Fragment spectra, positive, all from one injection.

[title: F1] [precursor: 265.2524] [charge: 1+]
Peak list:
[55.055]=28 = C4H7+
[57.071]=18 = C4H9+
[67.055]=25 = C5H7+
[69.071]=50 = C5H9+
[81.071]=34 = C6H9+
[83.086]=37 = C6H11+
[95.086]=45 = C7H11+
[97.102]=35 = C7H13+
[109.102]=24 = C8H13+
[121.101]=25 = C9H13+
[135.117]=25 = C10H15+
[149.133]=15 = C11H17+
[247.242]=44
[265.252]=100 = C18H33O+ (precursor)
END
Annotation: Likely formula C18H34O2 ([M+H-H2O]+, ion C18H33O+). Class: Fatty Acyls. Estimated probability 0.93. tR 37.4 min.

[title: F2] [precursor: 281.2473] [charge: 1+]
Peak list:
[55.055]=32 = C4H7+
[57.071]=23 = C4H9+
[67.055]=42 = C5H7+
[69.071]=59 = C5H9+
[81.071]=87 = C6H9+
[83.086]=59 = C6H11+
[95.086]=100 = C7H11+
[97.102]=44 = C7H13+
[107.086]=14 = C8H11+
[109.102]=57 = C8H13+
[123.117]=23 = C9H15+
[245.226]=15
[263.237]=16
[281.248]=14 = C18H33O2+ (precursor)
END
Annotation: Composition C18H33O2+; not identified further. Estimated probability 1.00. tR 37.5 min.

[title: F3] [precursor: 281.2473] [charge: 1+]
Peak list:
[55.055]=51 = C4H7+
[57.071]=69 = C4H9+
[67.055]=48 = C5H7+
[69.071]=92 = C5H9+
[71.050]=30 = C4H7O+
[71.086]=54 = C5H11+
[81.071]=88 = C6H9+
[83.086]=83 = C6H11+
[95.086]=100 = C7H11+
[97.102]=76 = C7H13+
[109.102]=57 = C8H13+
[123.117]=30 = C9H15+
[245.227]=35 = C18H29+ (loss of 2 H2O)
[263.236]=32
END
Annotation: Composition C18H33O2+; not identified further. Class: Fatty Acyls. Estimated probability 1.00. tR 37.7 min.

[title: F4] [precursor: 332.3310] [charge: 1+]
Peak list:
[58.066]=20 = C3H8N+
[91.055]=48 = C7H7+
[114.943]=3
[119.086]=6 = C9H11+
[170.849]=5
[240.269]=20 = C16H34N+ (loss of C7H8)
[332.331]=100 = C23H42N+ (precursor)
END
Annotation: Benzyl-dimethyl-tetradecylammonium, CCCCCCCCCCCCCC[N+](C)(C)Cc1ccccc1 or a close isomer (C23H42N, [M]+). Class: Benzene and substituted derivatives. Estimated probability 0.95. tR 37.8 min.
Possible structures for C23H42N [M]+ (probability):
  0.95 Benzyl-dimethyl-tetradecylammonium, CCCCCCCCCCCCCC[N+](C)(C)Cc1ccccc1
  0.05 not listed

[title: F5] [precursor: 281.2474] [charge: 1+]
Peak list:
[55.055]=55 = C4H7+
[57.071]=62 = C4H9+
[67.055]=49 = C5H7+
[69.071]=100 = C5H9+
[71.086]=37 = C5H11+
[81.071]=80 = C6H9+
[83.086]=82 = C6H11+
[85.102]=85 = C6H13+
[95.086]=94 = C7H11+
[97.102]=60 = C7H13+
[109.102]=52 = C8H13+
[111.117]=22 = C8H15+
[113.096]=66 = C7H13O+
[123.117]=24 = C9H15+
END
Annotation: Composition C18H33O2+; not identified further. Estimated probability 1.00. tR 37.9 min.

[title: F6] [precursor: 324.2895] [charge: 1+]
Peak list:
[59.970]=5
[62.061]=100 = C2H8NO+
[67.055]=14 = C5H7+
[69.071]=6 = C5H9+
[75.912]=6
[81.071]=12 = C6H9+
[95.086]=21 = C7H11+
[165.962]=6
[316.114]=8
[324.288]=42 = C20H38NO2+ (precursor)
END
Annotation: Lipid: NAE 18:2 (C20H37NO2, [M+H]+). The chain is known only by its carbons and double bonds. tR 37.9 min.

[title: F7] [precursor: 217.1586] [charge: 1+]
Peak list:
[55.055]=4 = C4H7+
[91.055]=21 = C7H7+
[92.010]=6
[95.086]=5 = C7H11+
[105.071]=5 = C8H9+
[117.070]=8 = C9H9+
[129.070]=100 = C10H9+ (loss of C5H12O)
[131.085]=4 = C10H11+ (loss of C5H10O)
[133.065]=4
[143.086]=7 = C11H11+ (loss of C4H10O)
[147.081]=23 = C10H11O+ (loss of C5H10)
[157.101]=4 = C12H13+ (loss of C3H8O)
[199.014]=3
[217.159]=13 = C15H21O+ (precursor)
END
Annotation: Composition C15H21O+; not identified further. Class: Cinnamaldehydes. Estimated probability 1.00. tR 37.9 min.

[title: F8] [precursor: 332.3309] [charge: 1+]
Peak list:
[58.066]=22 = C3H8N+
[91.055]=62 = C7H7+
[240.268]=27
[332.331]=100 = C23H42N+ (precursor)
END
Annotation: Benzyl-dimethyl-tetradecylammonium, CCCCCCCCCCCCCC[N+](C)(C)Cc1ccccc1 or a close isomer (C23H42N, [M]+). Class: Benzene and substituted derivatives. Estimated probability 0.97. tR 38.0 min.
Possible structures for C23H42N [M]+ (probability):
  0.97 Benzyl-dimethyl-tetradecylammonium, CCCCCCCCCCCCCC[N+](C)(C)Cc1ccccc1
  0.03 not listed

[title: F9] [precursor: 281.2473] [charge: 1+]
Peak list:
[55.055]=13 = C4H7+
[57.071]=100 = C4H9+
[67.055]=21 = C5H7+
[69.071]=32 = C5H9+
[79.055]=8 = C6H7+
[81.071]=28 = C6H9+
[83.086]=20 = C6H11+
[93.070]=9 = C7H9+
[95.086]=25 = C7H11+
[97.102]=15 = C7H13+
[109.102]=22 = C8H13+
[121.101]=12 = C9H13+
[127.112]=21 = C8H15O+
[245.227]=7 = C18H29+ (loss of 2 H2O)
END
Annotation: Composition C18H33O2+; not identified further. Class: Fatty Acyls. Estimated probability 1.00. tR 38.0 min.
Possible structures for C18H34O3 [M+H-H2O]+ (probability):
  0.30 10-Oxooctadecanoic acid, CCCCCCCCC(=O)CCCCCCCCC(=O)O
  0.03 FA 18:1+1O, CCCCCCCCC1OC1CCCCCCCC(=O)O
  0.67 not listed

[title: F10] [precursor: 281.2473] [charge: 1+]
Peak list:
[55.055]=25 = C4H7+
[57.071]=94 = C4H9+
[67.055]=42 = C5H7+
[69.071]=43 = C5H9+
[71.086]=100 = C5H11+
[79.055]=18 = C6H7+
[81.071]=80 = C6H9+
[83.086]=39 = C6H11+
[95.086]=46 = C7H11+
[97.102]=34 = C7H13+
[107.086]=24 = C8H11+
[109.101]=30 = C8H13+
[123.117]=31 = C9H15+
[141.127]=52 = C9H17O+
END
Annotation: Composition C18H33O2+; not identified further. Class: Fatty Acyls. Estimated probability 1.00. tR 38.2 min.

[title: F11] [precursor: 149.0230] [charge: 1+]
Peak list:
[64.064]=1
[65.039]=4 = C5H5+ (loss of C3O3)
[81.070]=3
[91.055]=1
[93.034]=2 = C6H5O+ (loss of C2O2)
[93.070]=4
[105.034]=2 = C7H5O+ (loss of CO2)
[107.086]=5
[121.029]=17 = C7H5O2+ (loss of CO)
[149.023]=100 = C8H5O3+ (precursor)
END
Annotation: Composition C8H5O3+; not identified further. May be an in-source fragment. Estimated probability 1.00. tR 38.2 min.

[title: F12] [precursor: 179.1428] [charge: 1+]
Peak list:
[67.055]=37 = C5H7+
[81.071]=71 = C6H9+ (loss of C6H10O)
[93.070]=11 = C7H9+ (loss of C5H10O)
[95.086]=56 = C7H11+ (loss of C5H8O)
[105.071]=16 = C8H9+ (loss of C4H10O)
[107.086]=11 = C8H11+ (loss of C4H8O)
[109.101]=12 = C8H13+ (loss of C4H6O)
[119.086]=15 = C9H11+ (loss of C3H8O)
[121.102]=13 = C9H13+ (loss of C3H6O)
[123.117]=11 = C9H15+ (loss of C3H4O)
[133.102]=19 = C10H13+ (loss of C2H6O)
[135.117]=12 = C10H15+ (loss of C2H4O)
[161.132]=58 = C12H17+ (loss of H2O)
[179.143]=100 = C12H19O+ (precursor)
END
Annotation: Composition C12H19O+; not identified further. Estimated probability 1.00. tR 38.2 min.

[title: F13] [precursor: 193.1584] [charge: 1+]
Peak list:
[67.055]=18 = C5H7+
[81.071]=19 = C6H9+
[93.071]=11 = C7H9+
[95.086]=43 = C7H11+ (loss of C6H10O)
[105.071]=8 = C8H9+ (loss of C5H12O)
[107.086]=19 = C8H11+ (loss of C5H10O)
[109.102]=24 = C8H13+ (loss of C5H8O)
[119.086]=23 = C9H11+ (loss of C4H10O)
[133.101]=23 = C10H13+ (loss of C3H8O)
[135.117]=7 = C10H15+ (loss of C3H6O)
[147.117]=11 = C11H15+ (loss of C2H6O)
[149.133]=18 = C11H17+ (loss of C2H4O)
[175.148]=77 = C13H19+ (loss of H2O)
[193.159]=100 = C13H21O+ (precursor)
END
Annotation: Composition C13H21O+; not identified further. Estimated probability 1.00. tR 38.3 min.

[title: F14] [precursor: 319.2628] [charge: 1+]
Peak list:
[57.071]=31 = C4H9+
[67.055]=20 = C5H7+
[71.086]=13 = C5H11+
[81.071]=13 = C6H9+
[87.044]=22 = C4H7O2+
[89.060]=30
[93.070]=14 = C7H9+
[95.050]=25 = C6H7O+
[95.086]=21 = C7H11+
[107.086]=12 = C8H11+
[113.060]=100 = C6H9O2+
[121.101]=12 = C9H13+
[245.227]=15 = C18H29+ (loss of C3H6O2)
[319.263]=16 = C21H35O2+ (precursor)
END
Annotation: Composition C21H35O2+; not identified further. Estimated probability 0.98. tR 38.4 min.

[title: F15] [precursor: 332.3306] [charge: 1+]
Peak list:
[58.066]=20 = C3H8N+
[91.055]=56 = C7H7+
[240.268]=26
[332.331]=100 = C23H42N+ (precursor)
END
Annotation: Benzyl-dimethyl-tetradecylammonium, CCCCCCCCCCCCCC[N+](C)(C)Cc1ccccc1 or a close isomer (C23H42N, [M]+). Class: Benzene and substituted derivatives. Estimated probability 0.97. tR 38.4 min.
Possible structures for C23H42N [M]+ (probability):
  0.97 Benzyl-dimethyl-tetradecylammonium, CCCCCCCCCCCCCC[N+](C)(C)Cc1ccccc1
  0.03 not listed

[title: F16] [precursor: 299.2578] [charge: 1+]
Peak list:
[57.071]=85 = C4H9+
[67.055]=37 = C5H7+
[69.071]=39 = C5H9+
[71.086]=100 = C5H11+
[81.071]=68 = C6H9+
[83.086]=37 = C6H11+
[95.086]=36 = C7H11+
[97.102]=34 = C7H13+
[107.086]=19 = C8H11+
[109.102]=22 = C8H13+
[111.117]=19 = C8H15+
[123.117]=31 = C9H15+
[141.127]=58 = C9H17O+
[299.258]=65 = C18H35O3+ (precursor)
END
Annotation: Composition C18H35O3+; not identified further. Estimated probability 1.00. tR 38.4 min.

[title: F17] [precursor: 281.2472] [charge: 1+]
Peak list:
[55.055]=28 = C4H7+
[57.071]=98 = C4H9+
[67.055]=43 = C5H7+
[69.071]=41 = C5H9+
[71.086]=100 = C5H11+
[79.055]=18 = C6H7+
[81.071]=75 = C6H9+
[83.086]=35 = C6H11+
[95.086]=42 = C7H11+
[97.102]=32 = C7H13+
[107.086]=21 = C8H11+
[109.102]=27 = C8H13+
[123.117]=29 = C9H15+
[141.127]=45 = C9H17O+
END
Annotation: Composition C18H33O2+; not identified further. Estimated probability 1.00. tR 38.4 min.
Possible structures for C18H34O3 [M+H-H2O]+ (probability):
  0.30 10-Oxooctadecanoic acid, CCCCCCCCC(=O)CCCCCCCCC(=O)O
  0.03 FA 18:1+1O, CCCCCCCCC1OC1CCCCCCCC(=O)O
  0.67 not listed

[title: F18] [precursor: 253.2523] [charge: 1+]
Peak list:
[55.055]=17 = C4H7+
[57.071]=98 = C4H9+
[67.055]=28 = C5H7+
[69.071]=18 = C5H9+
[71.086]=100 = C5H11+
[73.066]=12 = C4H9O+
[81.071]=62 = C6H9+
[92.013]=10
[95.086]=32 = C7H11+
[109.101]=27 = C8H13+
[123.117]=34 = C9H15+
[141.127]=67 = C9H17O+
[235.242]=12 = C17H31+ (loss of H2O)
[253.252]=54 = C17H33O+ (precursor)
END
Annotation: Composition C17H33O+; not identified further. Class: Fatty Acyls. Estimated probability 1.00. tR 38.5 min.

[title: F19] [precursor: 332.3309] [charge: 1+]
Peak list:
[58.066]=21 = C3H8N+
[91.055]=56 = C7H7+
[240.268]=26
[332.331]=100 = C23H42N+ (precursor)
END
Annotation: Benzyl-dimethyl-tetradecylammonium, CCCCCCCCCCCCCC[N+](C)(C)Cc1ccccc1 or a close isomer (C23H42N, [M]+). Class: Benzene and substituted derivatives. Estimated probability 0.97. tR 38.6 min.
Possible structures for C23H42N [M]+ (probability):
  0.97 Benzyl-dimethyl-tetradecylammonium, CCCCCCCCCCCCCC[N+](C)(C)Cc1ccccc1
  0.03 not listed

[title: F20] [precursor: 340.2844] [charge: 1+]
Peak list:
[55.055]=5 = C4H7+
[60.045]=18 = C2H6NO+
[60.052]=6
[66.048]=5
[69.071]=10 = C5H9+
[81.071]=7 = C6H9+
[83.086]=9 = C6H11+
[97.101]=7 = C7H13+
[106.963]=5
[262.964]=6
[280.263]=29
[298.274]=53 = C18H36NO2+ (loss of C2H2O)
[340.285]=100 = C20H38NO3+ (precursor)
END
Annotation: Composition C20H38NO3+; not identified further. Estimated probability 1.00. tR 38.6 min.

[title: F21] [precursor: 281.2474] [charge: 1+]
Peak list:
[55.055]=31 = C4H7+
[57.071]=82 = C4H9+
[67.055]=44 = C5H7+
[69.071]=51 = C5H9+
[71.086]=100 = C5H11+
[81.071]=93 = C6H9+
[83.086]=46 = C6H11+
[85.102]=32 = C6H13+
[95.086]=85 = C7H11+
[97.102]=38 = C7H13+
[109.102]=42 = C8H13+
[123.117]=22 = C9H15+
[155.143]=26 = C10H19O+
[245.227]=18 = C18H29+ (loss of 2 H2O)
END
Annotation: Composition C18H33O2+; not identified further. Class: Fatty Acyls. Estimated probability 1.00. tR 38.6 min.
Possible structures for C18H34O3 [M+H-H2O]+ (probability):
  0.30 10-Oxooctadecanoic acid, CCCCCCCCC(=O)CCCCCCCCC(=O)O
  0.03 FA 18:1+1O, CCCCCCCCC1OC1CCCCCCCC(=O)O
  0.67 not listed

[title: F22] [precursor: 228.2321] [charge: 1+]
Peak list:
[57.071]=18 = C4H9+
[71.086]=11 = C5H11+
[85.102]=5 = C6H13+
[104.855]=4
[228.232]=100 = C14H30NO+ (precursor)
END
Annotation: Composition C14H30NO+; not identified further. Estimated probability 1.00. tR 38.7 min.

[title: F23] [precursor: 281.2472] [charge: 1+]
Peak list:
[55.055]=40 = C4H7+
[57.071]=100 = C4H9+
[67.055]=57 = C5H7+
[69.071]=71 = C5H9+
[71.086]=95 = C5H11+
[81.071]=98 = C6H9+
[83.086]=49 = C6H11+
[85.102]=27 = C6H13+
[93.070]=23 = C7H9+
[95.086]=83 = C7H11+
[97.102]=48 = C7H13+
[109.102]=43 = C8H13+
[123.117]=31 = C9H15+
[245.226]=30
END
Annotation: Composition C18H33O2+; not identified further. Class: Fatty Acyls. Estimated probability 1.00. tR 38.8 min.

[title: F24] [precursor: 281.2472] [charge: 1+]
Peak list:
[55.055]=42 = C4H7+
[57.071]=61 = C4H9+
[67.055]=46 = C5H7+
[69.071]=91 = C5H9+
[71.086]=50 = C5H11+
[81.071]=100 = C6H9+
[83.086]=76 = C6H11+
[95.086]=92 = C7H11+
[97.102]=68 = C7H13+
[109.101]=63 = C8H13+
[111.117]=26 = C8H15+
[123.117]=29 = C9H15+
[245.226]=36
[263.237]=27 = C18H31O+ (loss of H2O)
END
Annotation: Composition C18H33O2+; not identified further. Class: Fatty Acyls. Estimated probability 1.00. tR 39.2 min.

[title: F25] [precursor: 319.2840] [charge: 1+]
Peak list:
[55.055]=2
[57.071]=54 = C4H9+
[59.050]=2
[71.086]=38 = C5H11+
[83.087]=2
[85.102]=25 = C6H13+
[89.060]=100
[92.010]=6
[107.071]=10 = C4H11O3+
[133.086]=16
[151.097]=30 = C6H15O4+
[319.285]=9 = C18H39O4+ (precursor)
END
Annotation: Putatively Triethylene Glycol Monododecyl Ether (C18H38O4, [M+H]+): C(COCCCCCCCCCCCC)OCCOCCO The spectrum does not place double bonds or branches. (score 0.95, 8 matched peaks). tR 39.2 min.

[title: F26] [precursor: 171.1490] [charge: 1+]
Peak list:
[55.055]=12 = C4H7+
[57.071]=6 = C4H9+
[69.071]=17 = C5H9+
[72.045]=40 = C3H6NO+ (loss of C6H13N)
[83.086]=19 = C6H11+ (loss of C3H8N2O)
[89.072]=50 = C3H9N2O+ (loss of C6H10)
[107.086]=6 = C8H11+ (loss of CH8N2O)
[107.862]=6
[166.877]=7
[171.149]=100 = C9H19N2O+ (precursor)
END
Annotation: Likely formula C9H18N2O ([M+H]+, ion C9H19N2O+). Estimated probability 0.91. tR 39.4 min.
Possible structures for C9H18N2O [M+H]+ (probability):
  0.49 3-Cyclohexyl-1,1-dimethylurea, CN(C)C(=O)NC1CCCCC1
  0.51 not listed

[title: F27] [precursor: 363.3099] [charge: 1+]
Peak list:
[57.071]=46 = C4H9+
[69.071]=2 = C5H9+
[71.086]=29 = C5H11+
[73.066]=3 = C4H9O+
[85.102]=18 = C6H13+
[89.060]=100
[107.071]=8 = C4H11O3+
[133.086]=24
[151.097]=4 = C6H15O4+
[177.112]=5
[195.123]=22 = C8H19O5+
[363.310]=37 = C20H43O5+ (precursor)
END
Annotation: Putatively 3,6,9,12-Tetraoxatetracosan-1-ol (C20H42O5, [M+H]+): C(COCCOCCOCCO)OCCCCCCCCCCCC The spectrum does not place double bonds or branches. tR 39.4 min.

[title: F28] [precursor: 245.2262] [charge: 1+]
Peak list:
[81.071]=10 = C6H9+
[91.055]=10 = C7H7+
[92.012]=21
[93.071]=13 = C7H9+
[95.086]=17 = C7H11+
[109.102]=9 = C8H13+
[119.086]=10 = C9H11+
[121.102]=15 = C9H13+
[133.101]=32 = C10H13+
[147.117]=14 = C11H15+ (loss of C7H14)
[161.133]=24 = C12H17+ (loss of C6H12)
[163.148]=15 = C12H19+ (loss of C6H10)
[175.149]=16 = C13H19+ (loss of C5H10)
[245.227]=100 = C18H29+ (precursor)
END
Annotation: Composition C18H29+; not identified further. Estimated probability 1.00. tR 39.5 min.
Possible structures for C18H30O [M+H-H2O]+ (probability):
  0.26 octadeca-7,9,12,15-tetraen-6-ol, CCC=CCC=CCC=CC=CC(O)CCCCC
  0.06 octadeca-3,6,10,12-tetraen-9-ol, CCC=CCC=CCC(O)C=CC=CCCCCC
  0.04 octadeca-4,6,9,12-tetraen-3-ol, CCCCCC=CCC=CCC=CC=CC(O)CC
  0.64 not listed

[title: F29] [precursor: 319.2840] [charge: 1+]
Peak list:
[53.003]=3
[57.071]=50 = C4H9+
[62.971]=3
[68.954]=3
[71.086]=31 = C5H11+
[73.957]=3
[75.913]=4
[85.102]=18 = C6H13+
[89.060]=100
[107.071]=5 = C4H11O3+
[133.086]=19
[151.096]=33 = C6H15O4+
[194.119]=3
[319.287]=7 = C18H39O4+ (precursor)
END
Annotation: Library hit: Triethylene Glycol Monododecyl Ether; C18H38O4; [M+H]+; CCCCCCCCCCCCOCCOCCOCCO. The spectrum does not place double bonds or branches. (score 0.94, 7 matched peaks). tR 39.6 min.

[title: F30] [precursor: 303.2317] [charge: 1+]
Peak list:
[67.055]=11 = C5H7+
[81.071]=11 = C6H9+
[93.070]=9 = C7H9+
[107.086]=13 = C8H11+
[119.086]=10 = C9H11+
[121.101]=9 = C9H13+
[133.101]=15 = C10H13+
[135.117]=9 = C10H15+
[147.117]=8 = C11H15+
[161.133]=10 = C12H17+
[175.149]=8 = C13H19+
[267.209]=8
[285.221]=9
[303.232]=100 = C20H31O2+ (precursor)
END
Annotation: Composition C20H31O2+; not identified further. Estimated probability 1.00. tR 39.7 min.

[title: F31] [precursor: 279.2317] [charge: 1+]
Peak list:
[67.055]=91 = C5H7+
[69.071]=10 = C5H9+
[79.055]=7 = C6H7+
[81.071]=100 = C6H9+
[83.086]=6 = C6H11+
[93.070]=9 = C7H9+
[95.086]=92 = C7H11+
[107.086]=7 = C8H11+
[109.102]=58 = C8H13+
[121.101]=6 = C9H13+
[123.117]=34 = C9H15+
[137.133]=12 = C10H17+
[261.222]=6 = C18H29O+ (loss of H2O)
[279.232]=53 = C18H31O2+ (precursor)
END
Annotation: Composition C18H31O2+; not identified further. Class: Fatty Acyls. Estimated probability 1.00. tR 40.1 min.

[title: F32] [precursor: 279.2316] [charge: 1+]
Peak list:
[55.055]=7 = C4H7+
[67.055]=87 = C5H7+
[69.071]=8 = C5H9+
[79.055]=5 = C6H7+
[81.071]=100 = C6H9+
[93.070]=8 = C7H9+
[95.086]=81 = C7H11+
[107.086]=7 = C8H11+
[109.102]=56 = C8H13+
[121.101]=7 = C9H13+
[123.117]=34 = C9H15+
[135.117]=6 = C10H15+
[137.132]=11 = C10H17+
[279.232]=49 = C18H31O2+ (precursor)
END
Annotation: Composition C18H31O2+; not identified further. Class: Fatty Acyls. Estimated probability 1.00. tR 40.3 min.

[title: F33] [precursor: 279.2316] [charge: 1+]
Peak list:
[67.055]=88 = C5H7+
[69.071]=9 = C5H9+
[81.071]=90 = C6H9+
[83.086]=6 = C6H11+
[93.071]=7 = C7H9+
[95.086]=100 = C7H11+
[107.086]=7 = C8H11+
[109.101]=85 = C8H13+
[121.101]=6 = C9H13+
[123.117]=35 = C9H15+
[135.117]=6 = C10H15+
[137.132]=8 = C10H17+
[261.222]=6 = C18H29O+ (loss of H2O)
[279.232]=46 = C18H31O2+ (precursor)
END
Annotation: Composition C18H31O2+; not identified further. Class: Fatty Acyls. Estimated probability 1.00. tR 40.5 min.

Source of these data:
Acquired on: Q Exactive
Run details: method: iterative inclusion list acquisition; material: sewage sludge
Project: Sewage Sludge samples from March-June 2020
